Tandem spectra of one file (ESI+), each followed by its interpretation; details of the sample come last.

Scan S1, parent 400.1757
* 70.0658;302 C4H8N+
* 96.0812;333 C6H10N+
* 177.0545;50 C10H9O3+
* 203.0704;46 C12H11O3+ loss of C10H15NO3
* 234.1124;999 C13H16NO3+ loss of C9H10O3
* 400.1751;574 C22H26NO6+ precursor
Best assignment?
Formula only (level 4): C22H25NO6, [M+H]+. Retention time: 173 s.

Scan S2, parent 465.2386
* 70.0658;246 C4H8N+
* 96.0812;645 C6H10N+
* 272.1284;113 C16H18NO3+ loss of C11H15NO2
* 329.1858;700 C19H25N2O3+ loss of C8H8O2
* 408.1804;162 C24H26NO5+ loss of C3H7N
* 465.2387;999 C27H33N2O5+ precursor
Identity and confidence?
Ion formula C27H33N2O5+; adduct and structure open. (p = 0.91). Retention time: 124 s.

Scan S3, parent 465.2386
* 70.0658;244 C4H8N+
* 96.0812;719 C6H10N+
* 272.1282;91 C16H18NO3+ loss of C11H15NO2
* 329.1858;639 C19H25N2O3+ loss of C8H8O2
* 408.1799;146 C24H26NO5+ loss of C3H7N
* 465.2386;999 C27H33N2O5+ precursor
What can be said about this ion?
Ion formula C27H33N2O5+; adduct and structure open. (p = 0.91). Retention time: 122 s.

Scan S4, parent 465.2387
* 70.0658;325 C4H8N+
* 96.0812;754 C6H10N+
* 272.1277;137 C16H18NO3+ loss of C11H15NO2
* 329.1859;739 C19H25N2O3+ loss of C8H8O2
* 408.1813;178 C24H26NO5+ loss of C3H7N
* 465.2384;999 C27H33N2O5+ precursor
Identity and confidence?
Ion formula C27H33N2O5+; adduct and structure open. (p = 0.91). Retention time: 127 s.

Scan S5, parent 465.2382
* 70.0658;275 C4H8N+
* 96.0812;630 C6H10N+
* 272.1276;102 C16H18NO3+ loss of C11H15NO2
* 329.1857;711 C19H25N2O3+ loss of C8H8O2
* 408.1800;155 C24H26NO5+ loss of C3H7N
* 465.2384;999 C27H33N2O5+ precursor
Best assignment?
Ion formula C27H33N2O5+; adduct and structure open. (p = 0.91). Retention time: 118 s.

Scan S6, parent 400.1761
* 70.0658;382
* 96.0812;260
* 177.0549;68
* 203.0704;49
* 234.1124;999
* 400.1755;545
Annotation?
Unassigned. Retention time: 144 s.

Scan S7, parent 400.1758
* 70.0658;369 C4H8N+
* 96.0812;338 C6H10N+
* 203.0705;55 C12H11O3+ loss of C10H15NO3
* 234.1124;999 C13H16NO3+ loss of C9H10O3
* 400.1758;568 C22H26NO6+ precursor
Best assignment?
Best formula C22H25NO6 as [M+H]+; not identified further. Retention time: 153 s.

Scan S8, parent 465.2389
* 70.0658;321 C4H8N+
* 88.0926;38
* 96.0813;704 C6H10N+
* 184.1239;43
* 272.1284;129 C16H18NO3+ loss of C11H15NO2
* 329.1857;709 C19H25N2O3+ loss of C8H8O2
* 380.7603;42
* 408.1811;112 C24H26NO5+ loss of C3H7N
* 465.2394;999 C27H33N2O5+ precursor
What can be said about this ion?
Ion formula C27H33N2O5+; adduct and structure open. (p = 0.91). Retention time: 128 s.

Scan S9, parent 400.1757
* 70.0658;350 C4H8N+
* 96.0812;365 C6H10N+
* 177.0540;48 C10H9O3+
* 203.0699;77 C12H11O3+ loss of C10H15NO3
* 234.1123;999 C13H16NO3+ loss of C9H10O3
* 337.4092;52
* 343.1176;68 C19H19O6+ loss of C3H7N
* 400.1751;644 C22H26NO6+ precursor
Which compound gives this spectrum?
Level 4: C22H25NO6 | [M+H]+. Retention time: 172 s.

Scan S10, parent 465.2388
* 70.0659;247 C4H8N+
* 96.0812;762 C6H10N+
* 272.1280;104 C16H18NO3+ loss of C11H15NO2
* 329.1859;629 C19H25N2O3+ loss of C8H8O2
* 408.1808;149 C24H26NO5+ loss of C3H7N
* 465.2384;999 C27H33N2O5+ precursor
Best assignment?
Ion formula C27H33N2O5+; adduct and structure open. (p = 0.91). Retention time: 120 s.

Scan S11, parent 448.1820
* 121.0650;999 C8H9O+
* 138.0914;795 C8H12NO+
* 152.0710;47 C8H10NO2+
* 170.0811;53 C8H12NO3+
* 448.1821;218 C19H30NO11+ precursor
Best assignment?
Best ion formula, uncertain: C19H30NO11+. (p = 0.59). Retention time: 137 s.

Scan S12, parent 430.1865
* 70.0658;360 C4H8N+
* 96.0812;334 C6H10N+
* 177.0547;65 C10H9O3+
* 203.0700;75 C12H11O3+
* 234.1124;999 C13H16NO3+ loss of C10H12O4
* 337.4169;75
* 430.1858;596 C23H28NO7+ precursor
Which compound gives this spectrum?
Ion C23H28NO7+; neutral C23H27NO7, RDBE 11; structure open. Retention time: 164 s.

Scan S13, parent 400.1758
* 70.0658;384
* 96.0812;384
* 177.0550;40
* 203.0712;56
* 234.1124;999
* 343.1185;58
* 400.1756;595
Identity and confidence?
No confident match or formula. Retention time: 166 s.

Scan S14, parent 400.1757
* 70.0658;366 C4H8N+
* 96.0811;360 C6H10N+
* 203.0702;67 C12H11O3+ loss of C10H15NO3
* 234.1124;999 C13H16NO3+ loss of C9H10O3
* 337.3993;43
* 343.1169;45
* 400.1752;648 C22H26NO6+ precursor
What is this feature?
C22H26NO6+ fits the precursor and fragments; [M+H]+ of C22H25NO6. Structure not assigned. Retention time: 164 s.

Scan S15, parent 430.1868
* 70.0659;294 C4H8N+
* 96.0813;250 C6H10N+
* 177.0553;49 C10H9O3+
* 203.0704;54 C12H11O3+
* 234.1126;999 C13H16NO3+ loss of C10H12O4
* 430.1864;627 C23H28NO7+ precursor
Best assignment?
Formula C23H27NO7 ([M+H]+), rings plus double bonds: 11. No structure assigned. Retention time: 141 s.

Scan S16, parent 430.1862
* 70.0658;257 C4H8N+
* 96.0812;262 C6H10N+
* 234.1124;999 C13H16NO3+ loss of C10H12O4
* 430.1859;881 C23H28NO7+ precursor
What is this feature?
Best ion formula, uncertain: C23H28NO7+. This ion alone may not settle the call. (p = 0.64). Retention time: 121 s.

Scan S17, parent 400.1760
* 70.0658;369 C4H8N+
* 96.0813;331 C6H10N+
* 177.0544;46 C10H9O3+
* 203.0712;48 C12H11O3+ loss of C10H15NO3
* 234.1124;999 C13H16NO3+ loss of C9H10O3
* 400.1749;599 C22H26NO6+ precursor
Annotation?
Ion C22H26NO6+; neutral C22H25NO6, RDBE 11; structure open. Retention time: 153 s.

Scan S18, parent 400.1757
* 70.0658;360 C4H8N+
* 96.0812;351 C6H10N+
* 177.0548;68 C10H9O3+
* 203.0708;60 C12H11O3+ loss of C10H15NO3
* 234.1124;999 C13H16NO3+ loss of C9H10O3
* 400.1752;579 C22H26NO6+ precursor
What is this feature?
Formula only (level 4): C22H25NO6, [M+H]+. Retention time: 185 s.

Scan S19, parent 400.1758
* 70.0658;406 C4H8N+
* 96.0812;358 C6H10N+
* 177.0551;49 C10H9O3+
* 203.0699;41 C12H11O3+ loss of C10H15NO3
* 234.1123;999 C13H16NO3+ loss of C9H10O3
* 400.1750;586 C22H26NO6+ precursor
Best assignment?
Formula C22H25NO6 ([M+H]+), rings plus double bonds: 11. No structure assigned. Retention time: 155 s.

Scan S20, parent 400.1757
* 70.0658;413 C4H8N+
* 96.0812;402 C6H10N+
* 177.0546;58 C10H9O3+
* 203.0704;72 C12H11O3+ loss of C10H15NO3
* 234.1123;999 C13H16NO3+ loss of C9H10O3
* 337.3465;51
* 400.1752;634 C22H26NO6+ precursor
Best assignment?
C22H26NO6+ fits the precursor and fragments; [M+H]+ of C22H25NO6. Structure not assigned. Retention time: 171 s.

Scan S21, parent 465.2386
* 70.0658;242 C4H8N+
* 96.0812;719 C6H10N+
* 272.1278;118 C16H18NO3+ loss of C11H15NO2
* 329.1857;666 C19H25N2O3+ loss of C8H8O2
* 349.0802;36
* 408.1808;125 C24H26NO5+ loss of C3H7N
* 465.2383;999 C27H33N2O5+ precursor
What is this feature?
Ion formula C27H33N2O5+; adduct and structure open. (p = 0.91). Retention time: 123 s.

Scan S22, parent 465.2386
* 70.0658;259 C4H8N+
* 96.0812;626 C6H10N+
* 272.1278;104 C16H18NO3+ loss of C11H15NO2
* 329.1858;693 C19H25N2O3+ loss of C8H8O2
* 408.1801;158 C24H26NO5+ loss of C3H7N
* 465.2385;999 C27H33N2O5+ precursor
Best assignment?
Ion formula C27H33N2O5+; adduct and structure open. (p = 0.91). Retention time: 125 s.

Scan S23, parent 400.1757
* 70.0658;327 C4H8N+
* 96.0812;351 C6H10N+
* 177.0550;55 C10H9O3+
* 203.0702;47 C12H11O3+ loss of C10H15NO3
* 234.1125;999 C13H16NO3+ loss of C9H10O3
* 343.1163;42
* 400.1750;521 C22H26NO6+ precursor
Best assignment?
Ion C22H26NO6+; neutral C22H25NO6, RDBE 11; structure open. Retention time: 168 s.

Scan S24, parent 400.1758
* 70.0658;332 C4H8N+
* 96.0812;413 C6H10N+
* 177.0548;51 C10H9O3+
* 203.0702;46 C12H11O3+ loss of C10H15NO3
* 234.1124;999 C13H16NO3+ loss of C9H10O3
* 337.4142;43
* 400.1750;533 C22H26NO6+ precursor
Best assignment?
C22H26NO6+ fits the precursor and fragments; [M+H]+ of C22H25NO6. Structure not assigned. Retention time: 163 s.

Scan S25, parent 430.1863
* 70.0658;306 C4H8N+
* 96.0811;309 C6H10N+
* 177.0544;44 C10H9O3+
* 203.0702;59 C12H11O3+
* 234.1124;999 C13H16NO3+ loss of C10H12O4
* 430.1856;584 C23H28NO7+ precursor
Which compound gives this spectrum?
Ion C23H28NO7+; neutral C23H27NO7, RDBE 11; structure open. Retention time: 185 s.

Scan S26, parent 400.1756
* 70.0658;298 C4H8N+
* 96.0812;322 C6H10N+
* 177.0552;41 C10H9O3+
* 203.0702;45 C12H11O3+ loss of C10H15NO3
* 234.1124;999 C13H16NO3+ loss of C9H10O3
* 337.4095;42
* 400.1755;532 C22H26NO6+ precursor
Annotation?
Formula only (level 4): C22H25NO6, [M+H]+. Retention time: 158 s.

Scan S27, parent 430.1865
* 70.0658;360 C4H8N+
* 96.0812;319 C6H10N+
* 177.0549;55 C10H9O3+
* 203.0705;45 C12H11O3+
* 234.1123;999 C13H16NO3+ loss of C10H12O4
* 430.1860;628 C23H28NO7+ precursor
Which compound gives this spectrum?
Level 4: C23H27NO7 | [M+H]+. Retention time: 179 s.

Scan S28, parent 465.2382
* 70.0658;294 C4H8N+
* 96.0812;754 C6H10N+
* 272.1279;123 C16H18NO3+ loss of C11H15NO2
* 329.1858;759 C19H25N2O3+ loss of C8H8O2
* 408.1803;166 C24H26NO5+ loss of C3H7N
* 465.2383;999 C27H33N2O5+ precursor
What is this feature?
Ion formula C27H33N2O5+; adduct and structure open. (p = 0.91). Retention time: 117 s.

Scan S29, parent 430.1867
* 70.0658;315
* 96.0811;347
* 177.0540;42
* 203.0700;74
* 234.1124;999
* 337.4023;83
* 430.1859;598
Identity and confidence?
Unknown. Retention time: 169 s.

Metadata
Organism: Areca catechu
Instrument: Orbitrap Fusion
Material: leaf
Setting: botanical garden, adult live plants
Study: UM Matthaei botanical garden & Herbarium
Tags: Plant peptides
